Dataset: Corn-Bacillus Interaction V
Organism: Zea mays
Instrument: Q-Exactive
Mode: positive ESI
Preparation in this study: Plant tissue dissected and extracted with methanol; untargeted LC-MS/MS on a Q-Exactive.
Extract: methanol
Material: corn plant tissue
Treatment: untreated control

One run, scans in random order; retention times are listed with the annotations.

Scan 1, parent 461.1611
strong (>30%): 211.0968 [C11H15O4+] 181.0860 [C10H13O3+] 167.0705 [C9H11O3+] 251.0697 122.0271 [C3H8NO2S+]
medium (5-30%): 149.0600 [C9H9O2+] 130.0499 [C5H8NO3+] 212.1001 140.0698 [C7H10NO2+] 234.0465 252.0764 84.0454 [C4H6NO+] 168.0761 86.0973 [C5H12N+]
weak (<5%): 188.0397 [C3H10NO8+]
Scan 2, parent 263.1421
strong (>30%): 164.0741 [C6H14NO2S+]
medium (5-30%): 104.0529 [C4H10NS+] 147.0475 [C6H11O2S+] 116.0706 [C5H10NO2+] 120.0809 [C8H10N+] 263.1418 [C11H23N2O3S+ (precursor)] 165.0776 155.1180 [C8H15N2O+]
Scan 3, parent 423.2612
strong (>30%): 213.1235 [C10H17N2O3+] 310.1755 [C15H24N3O4+] 211.1442 [C11H19N2O2+] 183.1493 [C10H19N2O+]
medium (5-30%): 86.0965 [C5H12N+] 126.0551 [C6H8NO2+] 116.0707 [C5H10NO2+] 214.1269 98.0602 [C5H8NO+] 311.1797 195.1125 [C10H15N2O2+] 184.1525 129.1025 [C6H13N2O+] 308.1955 [C16H26N3O3+] 212.1470 128.1074 [C7H14NO+]
weak (<5%): 296.1572 209.1204
Scan 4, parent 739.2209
strong (>30%): 208.0607 [C10H10NO4+] 162.0551 [C9H8NO2+] 190.0500 [C10H8NO3+]
medium (5-30%): 370.1212 [C27H16NO+] 209.0644 85.0287 [C4H5O2+] 163.0585
weak (<5%): 97.0297 371.1233
Scan 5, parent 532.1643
strong (>30%): 162.0552 [C9H8NO2+] 208.0608 [C10H10NO4+] 190.0501 [C10H8NO3+]
medium (5-30%): 370.1142 [C16H20NO9+] 146.0604 [C9H8NO+] 163.0592 85.0285 [C4H5O2+] 209.0641 174.0577 159.1021 [C8H15O3+] 192.0684 127.0406 191.0562
weak (<5%): 97.0295 [C5H5O2+] 109.0294 [C6H5O2+]
Scan 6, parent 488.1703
strong (>30%): 179.0485 308.0905 181.0860 [C10H13O3+] 137.0598 [C8H9O2+] 162.0221 [C5H8NO3S+] 151.0755 [C9H11O2+] 76.0218 [C2H6NS+]
medium (5-30%): 233.0589 119.0504 144.0131 [CH6NO7+] 309.0986 [C15H17O7+] 130.0514 182.0913 84.0454 [C4H6NO+] 138.0651 116.0177 164.0367 140.0697
weak (<5%): 86.0971 [C5H12N+]
Scan 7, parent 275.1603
strong (>30%): 162.0763 [C6H12NO4+] 86.0966 [C5H12N+] 144.0657 [C6H10NO3+] 218.0815
medium (5-30%): 190.0863 [C11H12NO2+] 275.1601 [C12H23N2O5+ (precursor)] 84.0446 [C4H6NO+] 163.0799 102.0551 [C4H8NO2+] 87.0999 97.0285 [C5H5O2+] 186.0920 [C12H12NO+]
weak (<5%): 145.0690 132.0443 [C8H6NO+]
Scan 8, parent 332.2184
strong (>30%): 86.0966 [C5H12N+] 185.1651 [C10H21N2O+]
medium (5-30%): 213.1599 [C11H21N2O2+] 120.0657 [C4H10NO3+] 157.1338 [C8H17N2O+] 186.1685 147.0444 [C9H7O2+] 169.0132 [C7H5O5+] 185.1301 87.0999 201.1234 [C9H17N2O3+] 173.0926 [C7H13N2O3+] 173.1311 102.0554 [C4H8NO2+]
weak (<5%): 200.1428 [C14H18N+] 162.0574
Scan 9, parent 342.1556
strong (>30%): 306.1331 [C16H20NO5+] 324.1441 [C16H22NO6+] 164.0344 [C8H6NO3+] 180.1022 [C10H14NO2+] 120.0809 [C8H10N+]
medium (5-30%): 119.0528 325.1478 307.1372 132.0826 165.0582 [C12H7N+•] 258.1125 [C15H16NO3+] 97.0285 [C5H5O2+] 200.1396 264.1227 [C14H18NO4+] 116.0708 [C5H10NO2+] 86.0967 [C5H12N+] 192.1021 [C11H14NO2+] 85.0294 [C4H5O2+] 246.1129 [C14H16NO3+] 127.0393 [C6H7O3+] 229.1548 117.0547 [C5H9O3+]
Scan 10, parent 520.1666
strong (>30%): 178.0499 [C9H8NO3+]
medium (5-30%): 196.0605 [C9H10NO4+] 150.0552 [C8H8NO2+] 179.0535 131.0493 [C9H7O+] 85.0285 [C4H5O2+] 145.0496 [C6H9O4+] 127.0389 [C6H7O3+]
weak (<5%): 110.0602 [C6H8NO+] 163.0777 134.0600 [C8H8NO+]
Scan 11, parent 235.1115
strong (>30%): 164.0741 [C6H14NO2S+] 104.0529 [C4H10NS+] 147.0475 [C6H11O2S+]
medium (5-30%): 127.0866 [C6H11N2O+] 161.0212 187.1082 [C8H15N2O3+] 142.0498 [C6H8NO3+] 175.0900 [C7H15N2OS+] 165.0775 177.0545 144.0675 235.1138 [C9H19N2O3S+ (precursor)] 116.0709 [C5H10NO2+] 188.0580 213.9225
weak (<5%): 84.9600 170.0451 179.1089 164.0188 162.0264
Scan 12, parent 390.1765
strong (>30%): 161.0600 [C10H9O2+] 193.0862 [C11H13O3+]
medium (5-30%): 133.0649 [C9H9O+] 105.0700 [C8H9+] 162.0634 211.0968 [C11H15O4+] 149.0235 194.0895 229.1549 85.0286 [C4H5O2+] 211.1442
Scan 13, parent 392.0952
strong (>30%): 149.0235 [C8H5O3+] 392.0956 [C16H19NNaO9+ (precursor)] 230.0426 [C10H9NNaO4+]
medium (5-30%): 307.1642 355.1871 150.0269 230.1389 86.0965 [C5H12N+] 167.0342 [C8H7O4+] 195.0318 308.1683 309.1797 194.0449 [C9H8NO4+] 212.0558 [C9H10NO5+] 116.0708 [C5H10NO2+] 138.0567 164.1098 356.1957 166.0529 229.1077 [C11H17O5+] 231.1235
weak (<5%): 126.0563
Scan 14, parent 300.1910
strong (>30%): 187.1078 [C8H15N2O3+] 86.0965 [C5H12N+]
medium (5-30%): 116.0706 [C5H10NO2+] 260.9956 157.1337 [C8H17N2O+] 183.1493 [C10H19N2O+] 188.1116 300.1912 [C14H26N3O4+ (precursor)] 211.1445 [C11H19N2O2+] 182.0814 [C9H12NO3+] 185.1651 [C10H21N2O+] 209.9882 85.0294 [C4H5O2+] 237.9794
weak (<5%): 140.0705 [C7H10NO2+] 181.9899
Scan 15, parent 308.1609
strong (>30%): 84.0809 [C5H10N+] 120.0809 [C8H10N+]
medium (5-30%): 161.0922 [C6H13N2O3+] 144.0656 [C6H10NO3+] 85.0842 308.1649 147.0442 [C9H7O2+]
Scan 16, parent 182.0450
strong (>30%): 164.0344 [C8H6NO3+]
medium (5-30%): 80.0497 [C5H6N+] 136.0395 [C7H6NO2+] 113.9638 165.0379 131.9744
weak (<5%): 108.0445 [C6H6NO+]
Scan 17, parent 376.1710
strong (>30%): 201.1235 [C9H17N2O3+] 86.0966 [C5H12N+]
medium (5-30%): 127.0391 [C6H7O3+] 148.0605 [C5H10NO4+] 376.1696 [C15H26N3O8+ (precursor)] 229.1191 [C10H17N2O4+] 202.1272 102.0551 [C4H8NO2+] 147.0441 [C9H7O2+] 183.1130 [C9H15N2O2+] 179.0730 88.0394 [C3H6NO2+] 141.1042 156.1023 [C8H14NO2+] 128.0441
weak (<5%): 184.0971 [C9H14NO3+] 85.0294 [C4H5O2+]
Scan 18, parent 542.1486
strong (>30%): 542.1481 [C21H29NNaO14+ (precursor)]
medium (5-30%): 347.0953 [C12H20NaO10+] 200.0318 [C9H7NNaO3+] 365.1058 [C12H22NaO11+]
weak (<5%): 348.0980 380.0952 [C15H19NNaO9+] 259.0783 [C9H16NaO7+] 218.0423 [C9H9NNaO4+] 203.0555 [C8H11O6+] 140.0701 [C7H10NO2+] 366.1155 [C15H21NNaO8+]
Scan 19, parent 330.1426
strong (>30%): 168.0293 [C7H6NO4+] 330.1423 [C15H21N3NaO4+ (precursor)] 201.1234 [C9H17N2O3+]
medium (5-30%): 86.0965 [C5H12N+] 85.0286 [C4H5O2+] 200.1393 [C9H18N3O2+] 169.0327 141.1021 [C7H13N2O+] 97.0286 [C5H5O2+] 261.1264
weak (<5%): 130.0865 [C6H12NO2+] 183.1129 [C9H15N2O2+] 229.1184 [C10H17N2O4+] 104.0707 [C4H10NO2+] 127.0390 [C6H7O3+] 116.0707 [C5H10NO2+]
Scan 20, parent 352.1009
strong (>30%): 352.1008 [C14H19NNaO8+ (precursor)]
medium (5-30%): 190.0477 [C8H9NNaO3+]
weak (<5%): 162.0551 [C9H8NO2+] 146.0602 [C9H8NO+] 185.0451 [C8H9O5+] 334.0902 [C14H17NNaO7+] 191.0514 335.1675 127.0395 [C6H7O3+] 208.0635 163.0586 136.0774
Scan 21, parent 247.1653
strong (>30%): 86.0966 [C5H12N+] 134.0812 [C5H12NO3+]
medium (5-30%): 116.0707 [C5H10NO2+] 144.0656 229.1547 [C11H21N2O3+] 87.0998 247.1650 [C11H23N2O4+ (precursor)] 135.0847

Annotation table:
1 (461.1611): Ion formula C19H29N2O9S+; adduct and structure open. Likely class: Carboxylic acids and derivatives. Confidence 0.99. Eluted at 1.28 min.
2 (263.1421): C11H23N2O3S+; most likely C11H22N2O3S as [M+H]+. No structure assigned. Likely class: Carboxylic acids and derivatives. Eluted at 1.80 min.
Possible structures for C11H22N2O3S [M+H]+ (probability): 19% COC(=O)C(CCSC)NC(=O)C(N)C(C)C (in silico) | 81% none of these
3 (423.2612): C21H35N4O5+; most likely C21H34N4O5 as [M+H]+. No structure assigned. Likely class: Polypeptides. Eluted at 1.59 min.
Possible structures for C21H34N4O5 [M+H]+ (probability): 12% CC(C)CC(N)C(=O)N1CCCC1C(=O)N1CCCC1C(=O)N1CCCC1C(=O)O (in silico) | 9% CCC(C)C(N)C(=O)N1CCCC1C(=O)N1CCCC1C(=O)N1CCCC1C(=O)O (in silico) | 79% none of these
4 (739.2209): Ion formula C32H39N2O18+; adduct and structure open. Likely class: Indoles and derivatives. Confidence 0.99. Eluted at 1.48 min.
5 (532.1643): C22H30NO14+; most likely C22H29NO14 as [M+H]+. No structure assigned. Confidence 0.95. Eluted at 1.46 min.
6 (488.1703): C20H30N3O9S+; most likely C20H29N3O9S as [M+H]+. No structure assigned. Likely class: Carboxylic acids and derivatives. Eluted at 1.34 min.
Possible structures for C20H29N3O9S [M+H]+ (probability): 18% COc1cc(C(CCO)SCC(NC(=O)CCC(N)C(=O)O)C(=O)NCC(=O)O)ccc1O (in silico) | 6% COc1cc(CC(CO)SCC(NC(=O)CCC(N)C(=O)O)C(=O)NCC(=O)O)ccc1O | 76% none of these
7 (275.1603): C12H23N2O5+; most likely C12H22N2O5 as [M+H]+. No structure assigned. Likely class: Carboxylic acids and derivatives. Eluted at 1.52 min.
Possible structures for C12H22N2O5 [M+H]+ (probability): 11% COC(=O)C(CCC(=O)O)NC(=O)C(N)CC(C)C (in silico) | 89% none of these
8 (332.2184): C15H30N3O5+; most likely C15H29N3O5 as [M+H]+. No structure assigned. Confidence 0.95. Eluted at 1.54 min.
Possible structures for C15H29N3O5 [M+H]+ (probability): 7% Leu-Val-Thr, CC(C)CC(N)C(=O)NC(C(=O)NC(C(=O)O)C(C)O)C(C)C | 5% Val-Leu-Thr, CC(C)CC(NC(=O)C(N)C(C)C)C(=O)NC(C(=O)O)C(C)O | 4% Ile-Val-Thr, CCC(C)C(N)C(=O)NC(C(=O)NC(C(=O)O)C(C)O)C(C)C | 84% none of these
9 (342.1556): C16H24NO7+; most likely C16H23NO7 as [M+H]+. No structure assigned. Likely class: Carboxylic acids and derivatives. Confidence 0.93. Eluted at 1.53 min.
Possible structures for C16H23NO7 [M+H]+ (probability): 20% COC(=O)C(Cc1ccccc1)NCC(=O)C(O)C(O)C(O)CO | 6% COC(=O)C(Cc1ccccc1)NCC1(O)OC(CO)C(O)C1O (in silico) | 74% none of these
10 (520.1666): Ion formula C21H30NO14+; adduct and structure open. Eluted at 1.81 min.
11 (235.1115): C9H19N2O3S+; most likely C9H18N2O3S as [M+H]+. No structure assigned. Likely class: Carboxylic acids and derivatives. Confidence 0.98. Eluted at 0.92 min.
12 (390.1765): Neutral formula C17H24O9 ([M+NH4]+); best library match Syringin, SMILES COc1cc(C=CCO)cc(OC)c1OC1OC(CO)C(O)C(O)C1O. Regioisomers cannot be ruled out by MS2. Belongs to Organic oxygen compounds > Organooxygen compounds. Eluted at 1.73 min.
13 (392.0952): C16H19NNaO9+; most likely C16H19NO9 as [M+Na]+. No structure assigned. Another ion of the same compound would help confirm this. Confidence 0.91. Eluted at 1.34 min.
14 (300.1910): C14H26N3O4+; most likely C14H25N3O4 as [M+H]+. No structure assigned. Eluted at 1.66 min.
15 (308.1609): C15H22N3O4+; most likely C15H21N3O4 as [M+H]+. No structure assigned. Likely class: Carboxylic acids and derivatives. Eluted at 1.63 min.
Possible structures for C15H21N3O4 [M+H]+ (probability): 20% COC(=O)C(CCC(N)=O)NC(=O)C(N)Cc1ccccc1 (in silico) | 80% none of these
16 (182.0450): Formula C8H7NO4, ion [M+H]+. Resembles DIBOA (O=C1C(O)Oc2ccccc2N1O) but not peak for peak; possibly an isomer. Class: Benzoxazines. Eluted at 1.71 min.
17 (376.1710): C15H26N3O8+; most likely C15H25N3O8 as [M+H]+. No structure assigned. Eluted at 1.51 min.
18 (542.1486): C21H29NNaO14+; most likely C21H29NO14 as [M+Na]+. No structure assigned. Confidence 0.97. Eluted at 1.80 min.
Possible structures for C21H29NO14 [M+Na]+ (probability): 15% COc1ccc2c(c1)OC(OC1OC(COC3OC(CO)C(O)C(O)C3O)C(O)C(O)C1O)C(=O)N2 (in silico) | 3% O=C1C(COC2OC(COC3OC(CO)C(O)C(O)C3O)C(O)C(O)C2O)Oc2ccccc2N1O (in silico) | 82% none of these
19 (330.1426): C15H21N3NaO4+; most likely C15H21N3O4 as [M+Na]+. No structure assigned. Likely class: Carboxylic acids and derivatives. Another ion of the same compound would help confirm this. Confidence 0.92. Eluted at 1.64 min.
20 (352.1009): C14H19NNaO8+; most likely C14H19NO8 as [M+Na]+. No structure assigned. Confidence 0.91. Eluted at 1.20 min.
Possible structures for C14H19NO8 [M+Na]+ (probability): 12% Lithospermoside, N#CC=C1C=CC(O)C(O)C1OC1OC(CO)C(O)C(O)C1O | 88% none of these
21 (247.1653): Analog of Leu-Glu (CC(C)CC(N)C(=O)NC(CCC(=O)O)C(=O)O); mass difference -13.9793, +H2 -O. That gives C11H22N2O4 ([M+H]+). The link is tentative. Eluted at 1.03 min.
